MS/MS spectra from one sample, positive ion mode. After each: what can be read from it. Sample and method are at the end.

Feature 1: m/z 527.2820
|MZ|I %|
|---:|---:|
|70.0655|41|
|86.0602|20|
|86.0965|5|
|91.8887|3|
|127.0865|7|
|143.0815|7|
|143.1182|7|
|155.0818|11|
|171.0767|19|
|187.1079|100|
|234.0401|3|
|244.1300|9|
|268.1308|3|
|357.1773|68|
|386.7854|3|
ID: Ion C23H39N6O8+, likely [M+H]+ of C23H38N6O8; structure open. It comes off at 197 s.
Fragment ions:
  357.1773: C15H25N4O6+
  244.1300: C10H18N3O4+
  187.1079: C8H15N2O3+
  171.0767: C7H11N2O3+
  155.0818: C7H11N2O2+
  143.1182: C7H15N2O+
  143.0815: C6H11N2O2+
  127.0865: C6H11N2O+
  86.0965: C5H12N+
  86.0602: C4H8NO+
  70.0655: C4H8N+
Candidates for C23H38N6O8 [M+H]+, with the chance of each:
  CC(C)CC(NC(=O)CN)C(=O)N1CC(O)CC1C(=O)NCC(=O)N1CCCC1C(=O)NC(C)C(=O)O (in silico): 0.08
  CCC(C)C(NC(=O)CN)C(=O)N1CC(O)CC1C(=O)NCC(=O)N1CCCC1C(=O)NC(C)C(=O)O (in silico): 0.04
  something else: 0.88

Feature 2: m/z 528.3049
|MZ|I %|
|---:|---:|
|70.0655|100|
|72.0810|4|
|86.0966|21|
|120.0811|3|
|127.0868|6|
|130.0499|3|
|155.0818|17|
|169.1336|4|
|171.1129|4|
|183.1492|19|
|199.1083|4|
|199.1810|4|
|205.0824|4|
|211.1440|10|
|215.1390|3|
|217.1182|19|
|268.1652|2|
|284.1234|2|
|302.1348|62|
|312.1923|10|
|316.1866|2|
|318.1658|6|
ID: Ion C24H42N5O8+, likely [M+H]+ of C24H41N5O8; structure open. It comes off at 269 s.
Fragment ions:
  318.1658: C13H24N3O6+
  312.1923: C15H26N3O4+
  302.1348: C12H20N3O6+
  217.1182: C9H17N2O4+
  211.1440: C11H19N2O2+
  205.0824: C7H13N2O5+
  199.1810: C11H23N2O+
  199.1083: C9H15N2O3+
  183.1492: C10H19N2O+
  155.0818: C7H11N2O2+
  127.0868: C6H11N2O+
  86.0966: C5H12N+
  72.0810: C4H10N+
  70.0655: C4H8N+

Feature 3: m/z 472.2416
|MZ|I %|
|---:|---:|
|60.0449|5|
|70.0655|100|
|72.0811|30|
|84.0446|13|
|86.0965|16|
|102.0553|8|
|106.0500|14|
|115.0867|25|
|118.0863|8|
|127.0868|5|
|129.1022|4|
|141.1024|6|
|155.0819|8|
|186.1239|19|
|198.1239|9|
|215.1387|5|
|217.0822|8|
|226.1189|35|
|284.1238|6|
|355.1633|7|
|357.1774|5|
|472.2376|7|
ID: Ion C20H34N5O8+, likely [M+H]+ of C20H33N5O8; structure open. It comes off at 293 s.
Fragment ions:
  472.2376: C20H34N5O8+ (precursor)
  357.1774: C15H25N4O6+
  284.1238: C12H18N3O5+
  226.1189: C10H16N3O3+
  217.0822: C8H13N2O5+
  215.1387: C10H19N2O3+
  198.1239: C9H16N3O2+
  186.1239: C8H16N3O2+
  155.0819: C7H11N2O2+
  141.1024: C7H13N2O+
  127.0868: C6H11N2O+
  118.0863: C5H12NO2+
  115.0867: C5H11N2O+
  106.0500: C3H8NO3+
  102.0553: C4H8NO2+
  86.0965: C5H12N+
  84.0446: C4H6NO+
  72.0811: C4H10N+
  70.0655: C4H8N+
  60.0449: C2H6NO+
Candidates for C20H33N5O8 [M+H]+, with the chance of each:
  CC(C)C(NC(=O)C(CCC(=O)O)NC(=O)C(CCC(N)=O)NC(=O)C1CCCN1)C(=O)O (in silico): 0.12
  something else: 0.88

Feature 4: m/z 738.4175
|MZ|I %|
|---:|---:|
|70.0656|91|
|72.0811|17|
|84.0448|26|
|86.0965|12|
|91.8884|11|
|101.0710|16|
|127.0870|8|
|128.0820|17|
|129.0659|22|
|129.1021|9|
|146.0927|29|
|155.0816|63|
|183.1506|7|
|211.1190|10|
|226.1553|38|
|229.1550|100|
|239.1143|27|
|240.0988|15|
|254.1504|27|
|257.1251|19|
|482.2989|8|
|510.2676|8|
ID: Ion C33H56N9O10+, likely [M+H]+ of C33H55N9O10; structure open. It comes off at 306 s.
Fragment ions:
  510.2676: C22H36N7O7+
  254.1504: C12H20N3O3+
  239.1143: C10H15N4O3+
  229.1550: C11H21N2O3+
  226.1553: C11H20N3O2+
  211.1190: C9H15N4O2+
  155.0816: C7H11N2O2+
  146.0927: C5H12N3O2+
  129.1021: C6H13N2O+
  129.0659: C5H9N2O2+
  128.0820: C5H10N3O+
  127.0870: C6H11N2O+
  101.0710: C4H9N2O+
  86.0965: C5H12N+
  84.0448: C4H6NO+
  72.0811: C4H10N+
  70.0656: C4H8N+

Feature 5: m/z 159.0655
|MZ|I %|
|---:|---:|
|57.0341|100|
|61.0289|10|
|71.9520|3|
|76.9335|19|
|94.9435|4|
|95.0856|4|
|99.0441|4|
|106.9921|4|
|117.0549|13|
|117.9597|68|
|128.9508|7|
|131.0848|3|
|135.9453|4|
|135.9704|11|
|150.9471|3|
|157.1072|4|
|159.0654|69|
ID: The ion is C7H11O4+. May be an in-source fragment. It comes off at 386 s.
Fragment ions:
  159.0654: C7H11O4+ (precursor)
  117.0549: C5H9O3+ (C2H2O lost)
  61.0289: C2H5O2+ (C5H6O2 lost)
  57.0341: C3H5O+

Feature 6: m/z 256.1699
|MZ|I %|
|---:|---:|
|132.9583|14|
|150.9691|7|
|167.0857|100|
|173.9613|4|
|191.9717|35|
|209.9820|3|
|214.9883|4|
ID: The ion is C17H22NO+. Likely class: Benzene and substituted derivatives. It comes off at 413 s.
Fragment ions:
  167.0857: C13H11+ (C4H11NO lost)

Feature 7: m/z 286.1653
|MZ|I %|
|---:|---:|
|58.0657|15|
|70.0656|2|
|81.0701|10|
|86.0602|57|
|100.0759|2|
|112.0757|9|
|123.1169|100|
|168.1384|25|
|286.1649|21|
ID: Ion C14H24NO5+, likely [M+H]+ of C14H23NO5; structure open. It comes off at 443 s.
Fragment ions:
  286.1649: C14H24NO5+ (precursor)
  168.1384: C10H18NO+
  123.1169: C9H15+
  112.0757: C6H10NO+
  86.0602: C4H8NO+
  81.0701: C6H9+
  58.0657: C3H8N+
Candidates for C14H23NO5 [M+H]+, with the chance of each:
  CC1(C)CC(OC(=O)CCC(=O)O)CC(C)(C)N1C=O (in silico): 0.21
  something else: 0.79

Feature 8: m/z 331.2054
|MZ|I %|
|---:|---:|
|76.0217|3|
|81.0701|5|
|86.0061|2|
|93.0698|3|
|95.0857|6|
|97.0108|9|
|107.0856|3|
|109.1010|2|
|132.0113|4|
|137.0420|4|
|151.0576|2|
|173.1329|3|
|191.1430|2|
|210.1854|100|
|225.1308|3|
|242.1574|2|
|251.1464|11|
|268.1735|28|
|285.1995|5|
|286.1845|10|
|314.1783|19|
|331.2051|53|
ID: The ion is C16H31N2O3S+. Likely class: Carboxylic acids and derivatives. It comes off at 458 s.
Fragment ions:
  331.2051: C16H31N2O3S+ (precursor)
  314.1783: C16H28NO3S+ (NH3 lost)
  286.1845: C15H28NO2S+ (CH3NO lost)
  285.1995: C15H29N2OS+ (CH2O2 lost)
  268.1735: C15H26NOS+ (CH5NO2 lost)
  251.1464: C15H23OS+ (CH8N2O2 lost)
  210.1854: C13H24NO+
  132.0113: C4H6NO2S+
  97.0108: C5H5S+
  95.0857: C7H11+
  81.0701: C6H9+

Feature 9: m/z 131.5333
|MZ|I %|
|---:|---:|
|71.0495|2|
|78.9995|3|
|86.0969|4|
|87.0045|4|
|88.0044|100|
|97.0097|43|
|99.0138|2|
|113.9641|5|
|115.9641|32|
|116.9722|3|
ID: Unknown. It comes off at 465 s.

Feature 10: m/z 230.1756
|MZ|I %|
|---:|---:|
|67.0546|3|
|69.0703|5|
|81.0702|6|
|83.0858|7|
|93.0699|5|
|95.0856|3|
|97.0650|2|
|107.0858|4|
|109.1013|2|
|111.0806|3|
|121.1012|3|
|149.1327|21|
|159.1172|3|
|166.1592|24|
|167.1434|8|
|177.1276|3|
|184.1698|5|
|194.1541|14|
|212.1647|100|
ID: Ion C12H24NO3+, likely [M+H]+ of C12H23NO3; structure open. It comes off at 501 s.
Fragment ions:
  212.1647: C12H22NO2+ (H2O lost)
  194.1541: C12H20NO+ (2 H2O lost)
  184.1698: C11H22NO+ (CH2O2 lost)
  167.1434: C11H19O+ (CH5NO2 lost)
  166.1592: C11H20N+ (CH2O2 + H2O lost)
  149.1327: C11H17+ (CH7NO3 lost)
  107.0858: C8H11+
  93.0699: C7H9+
  83.0858: C6H11+
  81.0702: C6H9+
  69.0703: C5H9+
Candidates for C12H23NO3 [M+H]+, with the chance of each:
  12-amino-12-oxododecanoic acid, NC(=O)CCCCCCCCCCC(=O)O (in silico): 0.21
  something else: 0.79

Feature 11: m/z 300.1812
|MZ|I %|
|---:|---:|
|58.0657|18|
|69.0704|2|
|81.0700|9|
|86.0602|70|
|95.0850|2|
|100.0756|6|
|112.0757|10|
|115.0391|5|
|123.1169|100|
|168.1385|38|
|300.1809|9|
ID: The ion is C15H26NO5+. It comes off at 541 s.
Fragment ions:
  300.1809: C15H26NO5+ (precursor)
  168.1385: C10H18NO+
  123.1169: C9H15+
  115.0391: C5H7O3+
  112.0757: C6H10NO+
  100.0756: C5H10NO+
  86.0602: C4H8NO+
  81.0700: C6H9+
  58.0657: C3H8N+

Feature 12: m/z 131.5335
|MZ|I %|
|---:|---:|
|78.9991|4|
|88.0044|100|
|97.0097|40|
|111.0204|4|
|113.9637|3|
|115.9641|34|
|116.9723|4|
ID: No annotation. It comes off at 673 s.

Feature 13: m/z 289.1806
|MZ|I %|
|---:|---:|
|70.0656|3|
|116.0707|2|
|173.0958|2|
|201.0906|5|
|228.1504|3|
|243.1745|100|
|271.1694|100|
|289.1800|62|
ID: Ion C18H25O3+, likely [M+H]+ of C18H24O3; structure open. It comes off at 684 s.
Fragment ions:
  289.1800: C18H25O3+ (precursor)
  271.1694: C18H23O2+ (H2O lost)
  243.1745: C17H23O+ (CH2O2 lost)
  201.0906: C13H13O2+ (C5H12O lost)

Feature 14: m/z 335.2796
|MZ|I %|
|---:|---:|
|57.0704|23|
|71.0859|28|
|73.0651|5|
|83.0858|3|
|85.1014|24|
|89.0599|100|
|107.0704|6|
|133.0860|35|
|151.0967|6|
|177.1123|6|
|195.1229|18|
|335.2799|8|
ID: The ion is C18H39O5+. It comes off at 709 s.
Fragment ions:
  335.2799: C18H39O5+ (precursor)
  195.1229: C8H19O5+
  151.0967: C6H15O4+
  107.0704: C4H11O3+
  85.1014: C6H13+
  73.0651: C4H9O+
  71.0859: C5H11+
  57.0704: C4H9+

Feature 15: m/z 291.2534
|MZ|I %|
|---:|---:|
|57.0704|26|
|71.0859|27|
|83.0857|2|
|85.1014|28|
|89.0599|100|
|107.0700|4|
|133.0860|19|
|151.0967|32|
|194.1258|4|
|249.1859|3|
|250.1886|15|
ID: The ion is C16H35O4+. It comes off at 710 s.
Fragment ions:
  151.0967: C6H15O4+
  107.0700: C4H11O3+
  85.1014: C6H13+
  71.0859: C5H11+
  57.0704: C4H9+

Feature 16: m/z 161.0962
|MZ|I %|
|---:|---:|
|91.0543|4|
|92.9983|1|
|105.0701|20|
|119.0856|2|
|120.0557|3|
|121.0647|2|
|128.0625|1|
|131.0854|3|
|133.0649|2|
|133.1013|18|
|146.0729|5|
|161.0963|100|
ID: The ion is C11H13O+. It comes off at 711 s.
Fragment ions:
  161.0963: C11H13O+ (precursor)
  146.0729: C10H10O+•
  133.1013: C10H13+ (CO lost)
  133.0649: C9H9O+ (C2H4 lost)
  131.0854: C10H11+ (CH2O lost)
  121.0647: C8H9O+ (C3H4 lost)
  119.0856: C9H11+ (C2H2O lost)
  105.0701: C8H9+ (C3H4O lost)
  91.0543: C7H7+ (C4H6O lost)

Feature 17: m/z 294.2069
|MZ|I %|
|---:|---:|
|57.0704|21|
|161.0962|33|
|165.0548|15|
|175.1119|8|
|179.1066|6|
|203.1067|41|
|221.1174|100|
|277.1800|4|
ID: The ion is C17H28NO3+. Likely class: Benzene and substituted derivatives. It comes off at 711 s.
Fragment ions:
  221.1174: C13H17O3+ (C4H11N lost)
  179.1066: C11H15O2+
  175.1119: C12H15O+
  165.0548: C9H9O3+
  161.0962: C11H13O+
  57.0704: C4H9+

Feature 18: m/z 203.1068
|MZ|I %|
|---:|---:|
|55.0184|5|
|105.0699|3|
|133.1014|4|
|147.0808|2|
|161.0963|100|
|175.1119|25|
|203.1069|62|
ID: The ion is C13H15O2+. It comes off at 712 s.
Fragment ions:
  203.1069: C13H15O2+ (precursor)
  175.1119: C12H15O+ (CO lost)
  161.0963: C11H13O+ (C2H2O lost)
  133.1014: C10H13+ (C3H2O2 lost)
  55.0184: C3H3O+

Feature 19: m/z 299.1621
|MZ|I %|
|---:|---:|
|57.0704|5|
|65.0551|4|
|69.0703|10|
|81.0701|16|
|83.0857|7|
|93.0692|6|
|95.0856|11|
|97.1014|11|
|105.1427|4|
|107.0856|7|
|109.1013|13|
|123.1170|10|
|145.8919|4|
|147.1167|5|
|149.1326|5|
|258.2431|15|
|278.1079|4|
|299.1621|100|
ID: The ion is C17H24NaO3+. This ion alone may not settle the call. It comes off at 712 s.
Fragment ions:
  299.1621: C17H24NaO3+ (precursor)
  149.1326: C11H17+
  147.1167: C11H15+
  123.1170: C9H15+
  109.1013: C8H13+
  107.0856: C8H11+
  97.1014: C7H13+
  95.0856: C7H11+
  93.0692: C7H9+
  83.0857: C6H11+
  81.0701: C6H9+
  69.0703: C5H9+
  57.0704: C4H9+

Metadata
Sample origin: Bacteroides thetaiotaomicron
Mass spectrometer: Q Exactive
Time: 0 h
Treatment: no food extract (control)
Extract: C18 SPE, methanol-water (1:1)
Method: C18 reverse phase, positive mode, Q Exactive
Medium: PSB
Strain: VPI-5482
Data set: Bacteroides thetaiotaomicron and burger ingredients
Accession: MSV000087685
